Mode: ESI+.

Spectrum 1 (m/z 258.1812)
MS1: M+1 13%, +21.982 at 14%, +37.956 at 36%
{"mz": [69.0702,71.0858,74.9063,81.0702,84.0560,96.0811,100.0760,108.0563,111.0445,114.0920,123.1172,126.0668,128.0712,131.0055,199.9962,224.1285,241.1563,258.1826], "relInt": [9,8,5,9,7,21,16,9,7,100,16,57,14,6,6,11,29,5], "label": ["C5H9+","C5H11+","","C6H9+","C3H6N3+","C6H10N+","C5H10NO+","C5H6N3+","C6H7O2+","C6H12NO+","C9H15+","C5H8N3O+","","","","","C12H21N2O3+ loss of NH3","precursor"]}
Ion C12H24N3O3+, likely [M+H]+ of C12H23N3O3; structure open. Estimated probability 0.88. It comes off at 140 s. Collision energy 35.
Possible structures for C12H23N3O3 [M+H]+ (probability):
- NC(=O)CCCCCNC(=O)CCCCC(N)=O (in silico) (18%)
- something else (82%)

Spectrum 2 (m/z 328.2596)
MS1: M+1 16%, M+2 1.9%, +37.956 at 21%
{"mz": [69.0703,96.0812,113.1080,114.0919,131.1185,197.1657,226.1924,227.1761,228.1601,244.2031,311.2346,328.2608], "relInt": [3,3,2,100,7,2,2,11,4,4,2,18], "label": ["","","","C6H12NO+","C6H15N2O+","","","C12H23N2O2+","","C12H26N3O2+ loss of C5H8O","","precursor"]}
Ion C17H34N3O3+, likely [M+H]+ of C17H33N3O3; structure open. Likely class: Fatty Acyls. Estimated probability 0.93. It comes off at 81 s. Collision energy 35.
Possible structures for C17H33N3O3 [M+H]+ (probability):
- CCCCC(=O)NCCCCCC(=O)NCCCCCC(N)=O (in silico) (15%)
- something else (85%)

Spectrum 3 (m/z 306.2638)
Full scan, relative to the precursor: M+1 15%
{"mz": [55.0544,56.0497,57.0702,58.0653,69.0702,74.0605,83.0858,88.0761,91.0546,92.0579,97.1015,118.0866,122.0818,219.1755,251.3037,258.2437,288.2544,306.2653], "relInt": [7,7,4,7,9,9,6,23,4,2,6,4,18,2,2,24,2,100], "label": ["C4H7+","C3H6N+","C4H9+","C3H8N+","C5H9+","C3H8NO+","C6H11+","C4H10NO+","C7H7+","","C7H13+","C5H12NO2+","C4H12NO3+","","","C15H32NO2+ loss of CH4O2","C16H34NO3+ loss of H2O","precursor"]}
Ion formula C16H36NO4+; adduct and structure open. Estimated probability 0.92. It comes off at 84 s. Collision energy 35.

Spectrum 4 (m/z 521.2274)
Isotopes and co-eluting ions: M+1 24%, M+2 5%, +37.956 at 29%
{"mz": [59.0606,64.9852,69.0701,71.0857,81.0702,83.0858,89.0603,95.0859,97.1016,121.1016,122.9361,209.1177,210.9776,290.2705,291.2727,311.2597,521.2302], "relInt": [4,2,2,2,3,3,4,5,2,3,2,2,88,16,4,15,100], "label": ["","","","","","","","C7H11+","","","","","C3H9KO6P+","","","C19H35O3+","precursor"]}
Lipid LPG 16:1 (C22H43O9P, [M+K]+); chains and positions are not fixed. Another ion of the same compound would help confirm this. Estimated probability 0.92. It comes off at 73 s. Collision energy 35.

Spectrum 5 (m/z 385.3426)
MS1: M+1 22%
{"mz": [69.9785,84.0810,102.0919,122.0293,139.1527,154.9095,154.9621,184.1702,385.3439], "relInt": [8,12,64,9,9,8,8,14,100], "label": ["","C5H10N+","C5H12NO+","","","","","C11H22NO+","precursor"]}
Ion C22H45N2O3+, likely [M+H]+ of C22H44N2O3; structure open. Estimated probability 0.90. It comes off at 224 s. Collision energy 35.

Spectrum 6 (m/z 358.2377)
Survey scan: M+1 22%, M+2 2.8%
{"mz": [58.0653,59.0065,59.9906,72.0810,86.0969,88.0220,102.0918,107.0495,112.1125,112.8961,114.8935,116.0533,130.1231,135.0811,205.2123,229.9733,267.1388,358.2391], "relInt": [3,2,2,5,31,9,4,3,12,5,2,16,9,16,2,4,3,100], "label": ["C3H8N+","","","C4H10N+","C5H12N+","","C5H12NO+","C7H7O+","C7H14N+","","","","C7H16NO+","C9H11O+","","","","precursor"]}
Ion C22H32NO3+, likely [M+H]+ of C22H31NO3; structure open. Estimated probability 0.98. It comes off at 140 s. Collision energy 35.
Possible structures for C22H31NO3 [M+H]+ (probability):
- CCN(CC)CC(O)COc1ccc(C(C)(C)c2ccc(O)cc2)cc1 (in silico) (18%)
- something else (82%)

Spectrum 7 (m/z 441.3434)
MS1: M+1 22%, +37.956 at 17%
{"mz": [59.0606,96.0810,114.0919,149.9709,149.9802,150.0006,197.1653,209.1651,226.1916,227.1762,228.1602,244.2029,340.2607,341.2448,357.2885,423.3340,424.3194,441.3453], "relInt": [5,5,100,4,5,4,5,6,4,17,12,7,10,9,4,8,4,55], "label": ["C2H7N2+","C6H10N+","C6H12NO+","","","","C11H21N2O+","C12H21N2O+","C12H24N3O+","C12H23N2O2+","C12H22NO3+","C12H26N3O2+","C18H34N3O3+","C18H33N2O4+","","C23H43N4O3+ loss of H2O","","precursor"]}
Ion C23H45N4O4+; neutral C23H44N4O4, RDBE 4; structure open. It comes off at 84 s. Collision energy 35.

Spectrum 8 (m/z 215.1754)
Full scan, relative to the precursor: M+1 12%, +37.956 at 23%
{"mz": [57.0703,69.0703,79.0547,114.0919,131.1186], "relInt": [5,2,3,100,4], "label": ["C4H9+","","","C6H12NO+","C6H15N2O+ loss of C5H8O"]}
Ion C11H23N2O2+, likely [M+H]+ of C11H22N2O2; structure open. Likely class: Fatty Acyls. Estimated probability 0.99. It comes off at 81 s. Collision energy 35.
Possible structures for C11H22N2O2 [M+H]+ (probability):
- 6-(pentanoylamino)hexanamide, CCCCC(=O)NCCCCCC(N)=O (43%)
- something else (57%)

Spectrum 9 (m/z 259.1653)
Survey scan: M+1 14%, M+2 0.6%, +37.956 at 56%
{"mz": [55.0545,69.0703,71.0858,72.0812,83.0494,96.0812,97.0651,100.0761,101.0602,111.0445,114.0919,128.0712,206.1185,224.1289,241.1556,242.1396], "relInt": [2,5,2,3,3,10,2,2,3,4,100,3,3,5,8,2], "label": ["C4H7+","C5H9+","","C4H10N+","","C6H10N+","C6H9O+","C5H10NO+","","","C6H12NO+","C6H10NO2+","","","",""]}
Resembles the [M+H]+ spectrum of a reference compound (CCCC(=O)NCCCCCC(=O)O, m/z 202.1438); the precursor differs by +C2H3NO. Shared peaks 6, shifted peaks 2. That gives C12H22N2O4 ([M+H]+). The scaffold is a hypothesis. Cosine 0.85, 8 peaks. It comes off at 184 s. Collision energy 35.

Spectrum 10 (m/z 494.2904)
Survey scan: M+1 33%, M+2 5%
{"mz": [58.0655,84.0813,91.0548,100.0761,102.0919,107.0496,135.0810,173.0967,209.1180,263.1444,402.2294,494.2922], "relInt": [16,2,32,1,15,1,17,3,10,1,3,100], "label": ["C3H8N+","C5H10N+","C7H7+","","C5H12NO+","","C9H11O+","C12H13O+","C12H17O3+","","C23H32NO5+ loss of C7H8","precursor"]}
Best ion formula, uncertain: C30H40NO5+. Estimated probability 0.73. It comes off at 193 s. Collision energy 35.

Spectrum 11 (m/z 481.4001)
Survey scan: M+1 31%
{"mz": [58.0655,74.9252,84.0812,112.8961,114.8940,123.1172,140.1437,172.1117,180.8239,337.8423,397.8424,481.4022], "relInt": [43,4,9,14,5,9,21,5,6,5,5,100], "label": ["C3H8N+","","C5H10N+","","","C9H15+","C9H18N+","","","","","precursor"]}
Ion C28H53N2O4+, likely [M+H]+ of C28H52N2O4; structure open. Estimated probability 0.94. It comes off at 315 s. Collision energy 35.
Possible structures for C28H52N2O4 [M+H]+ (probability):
- Bis(2,2,6,6-tetramethyl-4-piperidyl)sebacate, CC1(C)CC(OC(=O)CCCCCCCCC(=O)OC2CC(C)(C)NC(C)(C)C2)CC(C)(C)N1 (21%)
- CC1(C)CC(OC(=O)C(CCCCCCCC(=O)O)C2CC(C)(C)NC(C)(C)C2)CC(C)(C)N1 (5%)
- something else (74%)

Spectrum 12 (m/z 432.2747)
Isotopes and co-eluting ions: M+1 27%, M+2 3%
{"mz": [58.0655,72.0812,74.0968,84.0813,86.0969,98.0970,100.1125,102.0919,107.0497,112.1126,130.1233,135.0810,173.0968,209.1181,414.2658,432.2764], "relInt": [1,2,1,1,24,1,1,3,1,8,7,11,4,3,1,100], "label": ["C3H8N+","C4H10N+","","C5H10N+","C5H12N+","","","C5H12NO+","C7H7O+","C7H14N+","C7H16NO+","C9H11O+","C12H13O+","C12H17O3+","","precursor"]}
Ion formula C25H38NO5+; adduct and structure open. Likely class: Benzene and substituted derivatives. Estimated probability 1.00. It comes off at 183 s. Collision energy 35.

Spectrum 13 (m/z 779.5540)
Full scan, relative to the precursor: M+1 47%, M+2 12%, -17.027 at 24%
{"mz": [59.0608,69.0703,81.0704,83.0861,95.0861,197.0817,589.5223,590.5254], "relInt": [100,3,4,2,3,2,5,30], "label": ["C2H7N2+","","","","","","C38H69O4+",""]}
Ion formula C40H80N2O10P+; adduct and structure open. Another ion of the same compound would help confirm this. Estimated probability 0.93. It comes off at 59 s. Collision energy 35.

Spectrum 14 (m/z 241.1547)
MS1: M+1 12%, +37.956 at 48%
{"mz": [67.0546,69.0701,79.0544,83.0494,96.0812,98.9758,110.0603,111.0446,113.1076,114.0919,131.1183,178.1238,194.1185,196.1338,206.1182,223.1451,224.1290,241.1554], "relInt": [13,9,14,34,21,16,16,90,10,100,9,10,11,11,70,64,10,84], "label": ["C5H7+","C5H9+","C6H7+","C5H7O+","C6H10N+","","C6H8NO+","C6H7O2+","C6H13N2+","C6H12NO+","C6H15N2O+","C11H16NO+ loss of CH5NO2","C11H16NO2+ loss of CH5NO","C11H18NO2+ loss of CH3NO","C12H16NO2+ loss of H2O + NH3","C12H19N2O2+ loss of H2O","C12H18NO3+ loss of NH3","precursor"]}
Ion formula C12H21N2O3+; adduct and structure open. Estimated probability 1.00. It comes off at 98 s. Collision energy 35.

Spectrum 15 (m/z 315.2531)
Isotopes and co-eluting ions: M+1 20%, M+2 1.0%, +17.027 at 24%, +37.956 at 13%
{"mz": [55.0544,57.0701,67.0545,69.0703,79.0545,81.0703,93.0704,95.0860,97.0651,97.1016,121.1017,131.0859,139.1123,149.0965,157.1228,185.1178,203.1285,259.1913], "relInt": [7,8,10,28,10,29,22,12,10,14,63,7,74,11,8,32,100,22], "label": ["C4H7+","C4H9+","C5H7+","C5H9+","C6H7+","C6H9+","C7H9+","C7H11+","C6H9O+","C7H13+","C9H13+","C10H11+","C9H15O+","C10H13O+","C9H17O2+","C10H17O3+","C10H19O4+","C14H27O4+ loss of C4H8"]}
Ion C18H35O4+, likely [M+H]+ of C18H34O4; structure open. Likely class: Fatty Acyls. Estimated probability 0.97. It comes off at 64 s. Collision energy 35.
Possible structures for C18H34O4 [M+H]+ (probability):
- 10-(2-ethylhexoxy)-10-oxodecanoic acid, CCCCC(CC)COC(=O)CCCCCCCCC(=O)O (13%)
- Dibutyl sebacate, CCCCOC(=O)CCCCCCCCC(=O)OCCCC (10%)
- 10-octoxy-10-oxodecanoic acid, CCCCCCCCOC(=O)CCCCCCCCC(=O)O (5%)
- something else (72%)

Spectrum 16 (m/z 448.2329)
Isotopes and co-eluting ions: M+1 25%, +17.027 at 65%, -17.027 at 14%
{"mz": [55.0182,57.0339,73.0288,105.0703,107.0497,119.0861,129.0552,133.0654,134.0687,135.0810,151.0759,173.0968,191.1077,209.1180,263.1287,279.1240,297.1344,413.1956], "relInt": [10,5,7,4,7,13,100,99,12,78,7,14,5,70,21,10,18,5], "label": ["C3H3O+","C3H5O+","C3H5O2+","C8H9+","C7H7O+","C9H11+","C6H9O3+","C9H9O+","","C9H11O+","C9H11O2+","C12H13O+","C12H15O2+","C12H17O3+","C15H19O4+","C15H19O5+","C15H21O6+",""]}
Ion C24H34NO7+, likely [M+NH4]+ of C24H30O7; structure open. Estimated probability 0.94. It comes off at 71 s. Collision energy 35.
Possible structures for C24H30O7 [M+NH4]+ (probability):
- C=CC(=O)OCC(O)COc1ccc(C(C)(C)c2ccc(OCC(O)CO)cc2)cc1 (in silico) (20%)
- something else (80%)

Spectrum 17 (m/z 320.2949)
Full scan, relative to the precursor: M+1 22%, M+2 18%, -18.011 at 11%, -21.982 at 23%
{"mz": [58.0655,69.0700,91.0547,92.0581,107.0493,112.8962,123.0236,133.8745,136.1131,173.1290,212.2381,228.2342,320.2964], "relInt": [28,3,50,3,14,13,3,3,4,5,9,3,100], "label": ["C3H8N+","C5H9+","C7H7+","","C7H7O+","","","","C9H14N+","","C14H30N+","C14H30NO+ loss of C7H8","precursor"]}
Ion formula C21H38NO+; adduct and structure open. Estimated probability 0.99. It comes off at 186 s. Collision energy 35.
Possible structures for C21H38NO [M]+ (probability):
- benzyl-(12-hydroxydodecyl)-dimethylazanium, C[N+](C)(CCCCCCCCCCCCO)Cc1ccccc1 (25%)
- benzyl-(2-hydroxydodecyl)-dimethylazanium, CCCCCCCCCCC(O)C[N+](C)(C)Cc1ccccc1 (7%)
- CCCCCCCCCCCC[N+](C)(C)C(O)c1ccccc1 (in silico) (4%)
- something else (64%)

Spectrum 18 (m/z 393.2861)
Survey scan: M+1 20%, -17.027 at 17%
{"mz": [54.0836,57.0701,57.9304,112.8962,149.9704,149.9769,149.9923,149.9997,209.1291,210.1303,275.2565,293.1879,302.1876,376.2610], "relInt": [3,8,3,28,3,3,5,5,4,3,3,4,7,100], "label": ["","C4H9+","","","","","","","","","","C16H25N2O3+","","C21H34N3O3+ loss of NH3"]}
Ion formula C21H37N4O3+; adduct and structure open. Another ion of the same compound would help confirm this. Estimated probability 0.92. It comes off at 312 s. Collision energy 35.

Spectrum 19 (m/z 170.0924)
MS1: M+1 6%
{"mz": [56.0497,82.0530,83.0608,93.0452,93.0579,110.0718,170.0928], "relInt": [3,4,21,20,5,100,9], "label": ["C3H6N+","","C4H7N2+ (*Cc1cnc[nH]1)","C5H5N2+ loss of C2H7NO2","","C5H8N3+ histidine immonium","precursor"]}
[M+H]+ of Histidine methyl ester (C7H11N3O2); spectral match. COC(=O)C(N)Cc1cnc[nH]1. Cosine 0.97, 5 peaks. It comes off at 153 s. Collision energy 35.

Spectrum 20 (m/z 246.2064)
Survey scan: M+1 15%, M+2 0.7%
{"mz": [56.9450,57.0701,67.0547,81.0702,84.0812,85.0653,86.0005,106.0868,112.8963,114.8932,136.0624,145.1010,146.1182,201.2156,246.2074], "relInt": [2,4,2,5,21,10,2,29,12,6,3,2,71,2,100], "label": ["","C4H9+","C5H7+","C6H9+","C5H10N+","C5H9O+","","C4H12NO2+","","","","","C7H16NO2+","","precursor"]}
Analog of 4-Hydroxy-1-(2-hydroxyethyl)-2,2,6,6-tetramethylpiperidine (CC1(C)CC(O)CC(C)(C)N1CCO); mass difference +44.0262, +C2H4O. (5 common, 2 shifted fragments) Ion C13H28NO3+, neutral C13H27NO3. Treat the relationship as a lead only. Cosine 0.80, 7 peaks. It comes off at 194 s. Collision energy 35.

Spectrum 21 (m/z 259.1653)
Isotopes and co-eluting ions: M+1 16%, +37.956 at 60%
{"mz": [56.9411,72.0811,96.0813,97.8812,114.0919,143.1712,182.1183,241.1555], "relInt": [7,7,9,6,100,6,9,12], "label": ["","C4H10N+","C6H10N+","","C6H12NO+","","C10H16NO2+ loss of C2H7NO2","C12H21N2O3+ loss of H2O"]}
Ion C12H23N2O4+, likely [M+H]+ of C12H22N2O4; structure open. Estimated probability 0.94. It comes off at 246 s. Collision energy 35.
Possible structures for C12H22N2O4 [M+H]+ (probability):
- NC(=O)CCCCCNC(=O)CCCCC(=O)O (in silico) (15%)
- something else (85%)

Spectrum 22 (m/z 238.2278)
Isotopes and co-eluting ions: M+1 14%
{"mz": [57.0701,58.0654,81.0185,83.0606,100.1126,112.0509,127.0731,137.8784,140.1440,182.1658,238.2287], "relInt": [18,11,5,6,29,8,14,6,47,74,100], "label": ["C4H9+","C3H8N+","","C4H7N2+","C6H14N+","","","","C9H18N+ loss of C5H10N2","C10H20N3+ loss of C4H8","precursor"]}
Ion formula C14H28N3+; adduct and structure open. Estimated probability 0.98. It comes off at 193 s. Collision energy 35.

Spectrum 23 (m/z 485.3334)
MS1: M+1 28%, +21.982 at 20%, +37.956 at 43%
{"mz": [90.9737,96.0810,106.8672,112.8961,114.0919,121.8823,209.1653,226.1164,226.1923,227.1761,228.1607,340.2610,341.2439,357.2867,396.2126,467.3243,468.3076,485.3347], "relInt": [4,5,4,5,100,4,5,4,4,19,29,25,28,4,9,23,9,73], "label": ["","C6H10N+","","","C6H12NO+","","C12H21N2O+","","C12H24N3O+","C12H23N2O2+","C12H22NO3+","C18H34N3O3+","C18H33N2O4+","C18H37N4O3+","","C24H43N4O5+ loss of H2O","C24H42N3O6+ loss of NH3","precursor"]}
Ion C24H45N4O6+, likely [M+H]+ of C24H44N4O6; structure open. Likely class: Carboxylic acids and derivatives. Estimated probability 0.89. It comes off at 203 s. Collision energy 35.

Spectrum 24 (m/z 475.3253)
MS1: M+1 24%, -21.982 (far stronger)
{"mz": [249.1584,475.3274], "relInt": [40,100], "label": ["C12H22N2NaO2+","precursor"]}
Ion formula C24H44N4NaO4+; adduct and structure open. Another ion of the same compound would help confirm this. Estimated probability 0.95. It comes off at 88 s. Collision energy 35.

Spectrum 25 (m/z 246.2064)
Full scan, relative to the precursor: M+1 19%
{"mz": [58.0654,59.0495,62.0604,73.0289,81.0703,84.0810,85.0653,88.0760,102.0919,103.0758,112.8964,114.8933,123.1172,125.9913,129.0914,136.0622,246.2073], "relInt": [3,9,22,32,4,9,11,3,100,3,14,6,6,2,6,2,95], "label": ["","C3H7O+","C2H8NO+","C3H5O2+","C6H9+","C5H10N+","C5H9O+","","C5H12NO+","","","","C9H15+","","C7H13O2+","","precursor"]}
Ion formula C13H28NO3+; adduct and structure open. Estimated probability 0.98. It comes off at 168 s. Collision energy 35.

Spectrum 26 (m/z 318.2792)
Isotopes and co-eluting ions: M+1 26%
{"mz": [55.0181,57.0701,58.0655,59.0606,69.9201,81.0701,85.0650,86.9453,91.0547,112.8960,113.0600,135.8367,136.1124,183.1749,226.2173,318.2804], "relInt": [2,5,22,5,2,2,2,2,78,4,6,2,3,24,24,100], "label": ["","C4H9+","C3H8N+","","","","","","C7H7+","","","","","C12H23O+","C14H28NO+ loss of C7H8","precursor"]}
Ion formula C21H36NO+; adduct and structure open. Estimated probability 1.00. It comes off at 186 s. Collision energy 35.

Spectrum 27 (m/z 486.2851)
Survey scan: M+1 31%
{"mz": [55.0180,58.0653,72.0812,74.0966,84.0810,86.0969,100.1124,102.0917,112.1126,114.1279,129.0552,130.1232,135.0810,161.0963,173.0967,191.1070,486.2870], "relInt": [1,2,2,1,1,21,1,2,6,1,8,7,2,1,4,1,100], "label": ["C3H3O+","C3H8N+","C4H10N+","C4H12N+","C5H10N+","C5H12N+","","C5H12NO+","C7H14N+","","C6H9O3+","C7H16NO+","C9H11O+","","C12H13O+","","precursor"]}
Ion formula C28H40NO6+; adduct and structure open. Estimated probability 0.96. It comes off at 129 s. Collision energy 35.

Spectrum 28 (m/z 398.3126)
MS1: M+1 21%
{"mz": [59.0608,96.0813,113.1078,114.0919,209.1656,227.1762,322.2502,340.2608], "relInt": [100,6,3,6,10,5,22,54], "label": ["C2H7N2+","C6H10N+","","C6H12NO+","C12H21N2O+","C12H23N2O2+","C18H32N3O2+ loss of C2H8N2O","C18H34N3O3+ loss of C2H6N2"]}
Ion formula C20H40N5O3+; adduct and structure open. Another ion of the same compound would help confirm this. Estimated probability 0.91. It comes off at 85 s. Collision energy 35.

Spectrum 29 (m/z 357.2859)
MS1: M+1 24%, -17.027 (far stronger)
{"mz": [69.0703,96.0813,113.1079,114.0919,209.1656,226.1921,227.1762,322.2502,340.2608], "relInt": [7,23,12,25,33,3,13,55,100], "label": ["C5H9+","C6H10N+","C6H13N2+","C6H12NO+","C12H21N2O+","","C12H23N2O2+","C18H32N3O2+ loss of H2O + NH3","C18H34N3O3+ loss of NH3"]}
Ion formula C18H37N4O3+; adduct and structure open. Estimated probability 0.93. It comes off at 89 s. Collision energy 35.
Possible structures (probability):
- O=C1CCCCCNC(=O)CCCCCNC(=O)CCCCCN1 as [M+NH4]+ (22%)
- NCCCCCC(=O)NCCCCCC(=O)NCCCCCC(N)=O as [M+H]+ (in silico) (5%)
- something else (73%)

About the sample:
Species: Vibrio cholerae
Acquired on: Thermo Fusion Orbitrap
Strain: N16961 background
Method: hilic pos
Material: bacterial cells
Sample: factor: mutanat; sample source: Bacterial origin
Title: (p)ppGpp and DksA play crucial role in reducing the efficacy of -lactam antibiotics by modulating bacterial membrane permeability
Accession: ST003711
